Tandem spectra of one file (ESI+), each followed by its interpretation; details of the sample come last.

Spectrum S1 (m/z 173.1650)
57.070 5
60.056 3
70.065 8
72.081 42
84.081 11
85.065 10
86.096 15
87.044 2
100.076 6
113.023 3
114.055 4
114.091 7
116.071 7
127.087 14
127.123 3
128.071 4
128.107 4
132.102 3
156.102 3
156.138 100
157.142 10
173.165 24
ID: Peaks explained: 156.138 C9H18NO+, 86.096 C5H12N+, 84.081 C5H10N+, 72.081 C4H10N+. Likely formula C9H20N2O ([M+H]+, ion C9H21N2O+). Class: Carboximidic acids and derivatives. Confidence 0.95. Elutes at 0.7 min.

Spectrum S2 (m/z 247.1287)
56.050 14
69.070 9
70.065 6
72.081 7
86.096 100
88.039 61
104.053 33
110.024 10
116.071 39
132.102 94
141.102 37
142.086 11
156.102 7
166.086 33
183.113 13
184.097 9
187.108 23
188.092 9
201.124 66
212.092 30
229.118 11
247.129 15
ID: Fragment formulas: 201.124 C9H17N2O3+, 132.102 C6H14NO2+, 86.096 C5H12N+. [M+H]+, C10H18N2O5, C(CC(C)C)(NC(=O)C(N)CC(=O)O)C(=O)O, aspartylleucine [level 2] Regioisomers cannot be ruled out by MS2. (Carboxylic acids and derivatives). Elutes at 0.7 min.

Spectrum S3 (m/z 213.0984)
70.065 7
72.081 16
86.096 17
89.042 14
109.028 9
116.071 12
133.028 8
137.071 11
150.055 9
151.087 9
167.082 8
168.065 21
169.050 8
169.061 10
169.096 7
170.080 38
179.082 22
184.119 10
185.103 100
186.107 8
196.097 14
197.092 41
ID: Fragments: 185.103 C7H13N4O2+, 86.096 C5H12N+, 72.081 C4H10N+. Likely formula C8H12N4O3 ([M+H]+, ion C8H13N4O3+). Confidence 0.90. Elutes at 0.7 min.
Ranked candidates for C8H12N4O3 [M+H]+: CN(C=O)c1c(N)n(C)c(=O)n(C)c1=O, p=0.48; not listed, p=0.52

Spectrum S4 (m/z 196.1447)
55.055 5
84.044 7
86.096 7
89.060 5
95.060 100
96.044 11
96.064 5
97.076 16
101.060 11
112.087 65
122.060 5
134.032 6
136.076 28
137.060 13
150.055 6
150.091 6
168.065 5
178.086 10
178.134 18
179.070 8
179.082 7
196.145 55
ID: Fragment formulas: 178.134 C10H16N3+, 136.076 C8H10NO+, 112.087 C5H10N3+, 95.060 C5H7N2+. Likely formula C10H17N3O ([M+H]+, ion C10H18N3O+). Confidence 0.97. Elutes at 0.7 min.

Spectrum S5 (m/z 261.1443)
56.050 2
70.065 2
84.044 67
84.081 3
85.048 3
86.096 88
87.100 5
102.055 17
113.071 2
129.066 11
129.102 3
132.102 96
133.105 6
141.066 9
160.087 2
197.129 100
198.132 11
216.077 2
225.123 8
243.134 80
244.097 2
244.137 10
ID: Fragments: 197.129 C10H17N2O2+, 132.102 C6H14NO2+, 86.096 C5H12N+. Likely formula C11H20N2O5 ([M+H]+, ion C11H21N2O5+). Class: Carboxylic acids and derivatives. Confidence 0.98. Elutes at 0.7 min.
Ranked candidates for C11H20N2O5 [M+H]+: glutamylisoleucine, CCC(C)C(NC(=O)C(N)CCC(=O)O)C(=O)O, p=0.43; Glu-Leu, CC(C)CC(NC(=O)C(N)CCC(=O)O)C(=O)O, p=0.03; gamma-Glu-Ile, CCC(C)C(NC(=O)CCC(N)C(=O)O)C(=O)O, p=0.03; not listed, p=0.51

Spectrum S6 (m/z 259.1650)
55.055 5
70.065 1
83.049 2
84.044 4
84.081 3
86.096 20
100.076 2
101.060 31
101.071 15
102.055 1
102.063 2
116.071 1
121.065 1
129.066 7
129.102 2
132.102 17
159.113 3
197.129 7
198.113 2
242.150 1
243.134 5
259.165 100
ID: Peaks explained: 132.102 C6H14NO2+, 101.060 C5H9O2+, 86.096 C5H12N+. Ion formula C12H23N2O4+; adduct and structure open. Class: Carboxylic acids and derivatives. Confidence 0.99. Elutes at 0.8 min.

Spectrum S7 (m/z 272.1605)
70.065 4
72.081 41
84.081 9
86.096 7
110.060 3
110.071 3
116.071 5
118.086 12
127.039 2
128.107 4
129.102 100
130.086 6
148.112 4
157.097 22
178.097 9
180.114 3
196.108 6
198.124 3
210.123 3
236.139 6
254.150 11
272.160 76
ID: Assigned ions: 129.102 C6H13N2O+, 72.081 C4H10N+. Likely formula C12H21N3O4 ([M+H]+, ion C12H22N3O4+). Confidence 0.82. Elutes at 0.8 min.

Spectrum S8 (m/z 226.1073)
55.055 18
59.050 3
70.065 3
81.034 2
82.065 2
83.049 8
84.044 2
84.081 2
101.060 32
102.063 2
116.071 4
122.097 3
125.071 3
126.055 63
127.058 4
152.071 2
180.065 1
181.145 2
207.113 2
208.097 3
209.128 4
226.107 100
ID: Fragments: 126.055 C6H8NO2+, 101.060 C5H9O2+, 55.055 C4H7+. Likely formula C11H15NO4 ([M+H]+, ion C11H16NO4+). Confidence 0.92. Elutes at 0.8 min.
Ranked candidates for C11H15NO4 [M+H]+: 5-(3-hydroxy-2-methyl-4-oxo-1-pyridinyl)pentanoic acid, Cc1c(O)c(=O)ccn1CCCCC(=O)O, p=0.17; Cc1cc(O)cc(=O)n1CCCCC(=O)O (in silico), p=0.06; not listed, p=0.77

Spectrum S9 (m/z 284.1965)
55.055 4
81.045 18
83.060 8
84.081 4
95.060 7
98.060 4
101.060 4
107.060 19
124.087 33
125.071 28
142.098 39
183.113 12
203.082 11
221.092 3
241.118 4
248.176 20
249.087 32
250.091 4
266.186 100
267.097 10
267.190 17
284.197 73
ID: Main product ions: 266.186 C14H24N3O2+, 142.098 C6H12N3O+, 124.087 C6H10N3+. Likely formula C14H25N3O3 ([M+H]+, ion C14H26N3O3+). Confidence 0.87. Elutes at 0.8 min.
Ranked candidates for C14H25N3O3 [M+H]+: CCCCCC(O)CC(=O)NC(CO)Cc1cnc[nH]1 (in silico), p=0.06; O=C(CCCCCCCO)NC(CO)Cc1cnc[nH]1 (in silico), p=0.03; CCC(O)CCCCC(=O)NC(CO)Cc1cnc[nH]1 (in silico), p=0.03; not listed, p=0.88

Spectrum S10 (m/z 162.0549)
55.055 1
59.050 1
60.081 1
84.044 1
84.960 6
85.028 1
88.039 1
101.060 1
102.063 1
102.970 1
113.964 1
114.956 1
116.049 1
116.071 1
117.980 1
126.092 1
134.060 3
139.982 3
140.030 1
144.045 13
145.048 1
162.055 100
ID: Fragment formulas: 144.045 C9H6NO+, 134.060 C8H8NO+. Likely formula C9H7NO2 ([M+H]+, ion C9H8NO2+). Confidence 0.96. Elutes at 0.8 min.

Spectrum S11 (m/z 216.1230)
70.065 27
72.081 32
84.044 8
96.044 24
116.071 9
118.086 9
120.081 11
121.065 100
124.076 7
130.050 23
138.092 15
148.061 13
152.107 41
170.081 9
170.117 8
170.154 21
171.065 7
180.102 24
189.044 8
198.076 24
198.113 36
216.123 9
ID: Main product ions: 198.113 C10H16NO3+, 180.102 C10H14NO2+, 152.107 C9H14NO+, 121.065 C8H9O+, 72.081 C4H10N+, 70.065 C4H8N+. Likely formula C10H17NO4 ([M+H]+, ion C10H18NO4+). Confidence 0.96. Elutes at 0.8 min.

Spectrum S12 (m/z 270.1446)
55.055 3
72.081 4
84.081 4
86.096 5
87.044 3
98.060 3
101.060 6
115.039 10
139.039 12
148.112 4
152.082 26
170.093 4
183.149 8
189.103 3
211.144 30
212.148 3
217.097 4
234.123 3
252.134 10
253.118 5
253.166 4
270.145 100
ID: Peaks explained: 211.144 C11H19N2O2+, 152.082 C7H10N3O+, 139.039 C7H7O3+. Ion formula probably C12H20N3O4+. Confidence 0.77. Elutes at 0.9 min.

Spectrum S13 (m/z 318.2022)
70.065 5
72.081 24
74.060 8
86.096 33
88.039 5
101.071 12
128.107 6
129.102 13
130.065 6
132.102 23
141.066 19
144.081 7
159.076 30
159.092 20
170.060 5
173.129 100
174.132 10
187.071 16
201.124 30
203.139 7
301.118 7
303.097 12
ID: Fragment formulas: 201.124 C9H17N2O3+, 173.129 C8H17N2O2+, 86.096 C5H12N+. Likely formula C14H27N3O5 ([M+H]+, ion C14H28N3O5+). Confidence 0.98. Elutes at 0.9 min.
Ranked candidates for C14H27N3O5 [M+H]+: Thr-Val-Val, CC(C)C(NC(=O)C(NC(=O)C(N)C(C)O)C(C)C)C(=O)O, p=0.16; Ser-Leu-Val, CC(C)CC(NC(=O)C(N)CO)C(=O)NC(C(=O)O)C(C)C, p=0.03; not listed, p=0.81

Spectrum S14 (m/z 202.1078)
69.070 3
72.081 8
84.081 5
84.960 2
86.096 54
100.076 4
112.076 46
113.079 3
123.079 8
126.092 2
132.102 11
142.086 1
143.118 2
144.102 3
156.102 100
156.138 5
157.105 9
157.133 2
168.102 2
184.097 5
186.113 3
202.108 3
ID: Fragment formulas: 156.102 C8H14NO2+, 132.102 C6H14NO2+, 112.076 C6H10NO+, 86.096 C5H12N+. Ion formula C9H16NO4+; adduct and structure open. Class: Carboxylic acids and derivatives. Confidence 0.99. Elutes at 0.9 min.

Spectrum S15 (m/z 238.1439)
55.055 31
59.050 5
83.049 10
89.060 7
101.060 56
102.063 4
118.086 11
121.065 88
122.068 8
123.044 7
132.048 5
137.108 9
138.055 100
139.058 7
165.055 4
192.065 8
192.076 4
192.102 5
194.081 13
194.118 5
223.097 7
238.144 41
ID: Peaks explained: 138.055 C7H8NO2+, 121.065 C8H9O+, 101.060 C5H9O2+, 55.055 C4H7+. Ion formula C13H20NO3+; adduct and structure open. Confidence 0.99. Elutes at 0.9 min.

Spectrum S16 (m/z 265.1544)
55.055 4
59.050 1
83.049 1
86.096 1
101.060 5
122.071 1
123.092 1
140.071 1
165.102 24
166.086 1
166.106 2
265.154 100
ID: Fragment formulas: 165.102 C9H13N2O+, 101.060 C5H9O2+, 86.096 C5H12N+, 55.055 C4H7+. Ion formula C14H21N2O3+; adduct and structure open. Confidence 0.99. Elutes at 0.9 min.

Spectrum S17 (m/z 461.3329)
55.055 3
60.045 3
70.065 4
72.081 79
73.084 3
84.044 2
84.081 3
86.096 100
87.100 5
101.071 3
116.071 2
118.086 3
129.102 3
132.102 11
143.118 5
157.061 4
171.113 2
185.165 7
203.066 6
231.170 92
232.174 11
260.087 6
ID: Fragment formulas: 231.170 C11H23N2O3+, 86.096 C5H12N+, 72.081 C4H10N+. Ion formula C22H45N4O6+; adduct and structure open. Class: Carboxylic acids and derivatives. Confidence 0.98. Elutes at 0.9 min.

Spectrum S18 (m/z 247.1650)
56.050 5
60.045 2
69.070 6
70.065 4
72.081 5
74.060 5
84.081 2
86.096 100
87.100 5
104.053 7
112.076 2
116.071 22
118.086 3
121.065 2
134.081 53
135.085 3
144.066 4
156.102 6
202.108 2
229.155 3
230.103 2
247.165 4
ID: Fragments: 156.102 C8H14NO2+, 134.081 C5H12NO3+, 116.071 C5H10NO2+, 86.096 C5H12N+. Ion formula C11H23N2O4+; adduct and structure open. Class: Carboxylic acids and derivatives. Confidence 1.00. Elutes at 0.9 min.

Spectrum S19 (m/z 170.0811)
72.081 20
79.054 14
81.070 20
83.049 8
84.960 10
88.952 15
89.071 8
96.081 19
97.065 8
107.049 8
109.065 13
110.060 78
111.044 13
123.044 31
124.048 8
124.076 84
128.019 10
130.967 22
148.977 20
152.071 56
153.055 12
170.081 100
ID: Peaks explained: 152.071 C8H10NO2+, 124.076 C7H10NO+, 123.044 C7H7O2+, 110.060 C6H8NO+. Ion formula C8H12NO3+; adduct and structure open. Confidence 0.99. Elutes at 0.9 min.

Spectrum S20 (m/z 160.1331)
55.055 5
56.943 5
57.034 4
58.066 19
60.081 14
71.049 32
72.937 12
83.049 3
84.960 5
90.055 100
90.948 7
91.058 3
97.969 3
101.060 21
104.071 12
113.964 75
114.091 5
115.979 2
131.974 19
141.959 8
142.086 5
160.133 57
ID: Peaks explained: 90.055 C3H8NO2+, 71.049 C4H7O+. Ion formula C8H18NO2+; adduct and structure open. Confidence 0.95. Elutes at 0.9 min.

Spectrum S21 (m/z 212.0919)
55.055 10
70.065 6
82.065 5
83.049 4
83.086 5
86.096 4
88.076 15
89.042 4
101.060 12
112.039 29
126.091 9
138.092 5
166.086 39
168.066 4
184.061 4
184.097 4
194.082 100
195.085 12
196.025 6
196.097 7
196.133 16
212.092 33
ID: Main product ions: 194.082 C10H12NO3+, 166.086 C9H12NO2+, 112.039 C5H6NO2+, 88.076 C4H10NO+. Likely formula C10H13NO4 ([M+H]+, ion C10H14NO4+). Confidence 0.92. Elutes at 0.9 min.

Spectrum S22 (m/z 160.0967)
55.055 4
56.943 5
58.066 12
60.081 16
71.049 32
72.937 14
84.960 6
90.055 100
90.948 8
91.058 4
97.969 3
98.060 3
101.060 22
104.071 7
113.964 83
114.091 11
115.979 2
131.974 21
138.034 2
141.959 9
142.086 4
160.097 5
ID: Assigned ions: 90.055 C3H8NO2+, 71.049 C4H7O+. Likely formula C7H13NO3 ([M+H]+, ion C7H14NO3+). Confidence 0.92. Elutes at 0.9 min.

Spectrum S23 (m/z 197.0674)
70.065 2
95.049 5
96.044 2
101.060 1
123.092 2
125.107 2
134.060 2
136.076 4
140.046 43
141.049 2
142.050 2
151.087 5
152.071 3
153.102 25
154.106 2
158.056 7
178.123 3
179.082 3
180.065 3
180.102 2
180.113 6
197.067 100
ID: Fragments: 158.056 C5H8N3O3+, 140.046 C5H6N3O2+. Likely formula C7H8N4O3 ([M+H]+, ion C7H9N4O3+). Confidence 0.92. Elutes at 1.0 min.
Ranked candidates for C7H8N4O3 [M+H]+: 1,7-dimethyluric acid, Cn1c(=O)[nH]c2[nH]c(=O)n(C)c2c1=O, p=0.36; 1,3-dimethyluric acid, Cn1c(=O)c2[nH]c(=O)[nH]c2n(C)c1=O, p=0.05; 1,9-dimethyluric acid, Cn1c(=O)[nH]c2c([nH]c(=O)n2C)c1=O, p=0.04; not listed, p=0.55

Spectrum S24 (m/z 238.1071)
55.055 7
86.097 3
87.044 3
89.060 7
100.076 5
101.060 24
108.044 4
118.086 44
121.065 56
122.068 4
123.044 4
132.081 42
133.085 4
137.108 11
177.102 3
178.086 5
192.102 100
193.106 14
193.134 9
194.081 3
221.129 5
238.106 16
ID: Fragments: 192.102 C11H14NO2+, 132.081 C9H10N+, 121.065 C8H9O+, 118.086 C5H12NO2+, 101.060 C5H9O2+, 89.060 C4H9O2+. Likely formula C12H15NO4 ([M+H]+, ion C12H16NO4+). Confidence 0.94. Elutes at 1.0 min.

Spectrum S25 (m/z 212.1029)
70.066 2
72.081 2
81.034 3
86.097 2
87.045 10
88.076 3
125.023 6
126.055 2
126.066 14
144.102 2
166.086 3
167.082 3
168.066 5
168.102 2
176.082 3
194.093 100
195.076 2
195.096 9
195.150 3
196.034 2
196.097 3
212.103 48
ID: Assigned ions: 194.093 C9H12N3O2+, 126.066 C5H8N3O+. Likely formula C9H13N3O3 ([M+H]+, ion C9H14N3O3+). Class: Carboxylic acids and derivatives. Confidence 0.98. Elutes at 1.0 min.

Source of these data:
Organism or sample type: Homo sapiens
Mass spectrometer: Q Exactive
Study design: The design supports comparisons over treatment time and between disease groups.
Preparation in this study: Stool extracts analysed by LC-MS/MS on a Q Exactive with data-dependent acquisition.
Time: week 4
Clinical group: Crohn's disease
Material: feces
Study: Untargeted Metabolomics Samples UCSD
MassIVE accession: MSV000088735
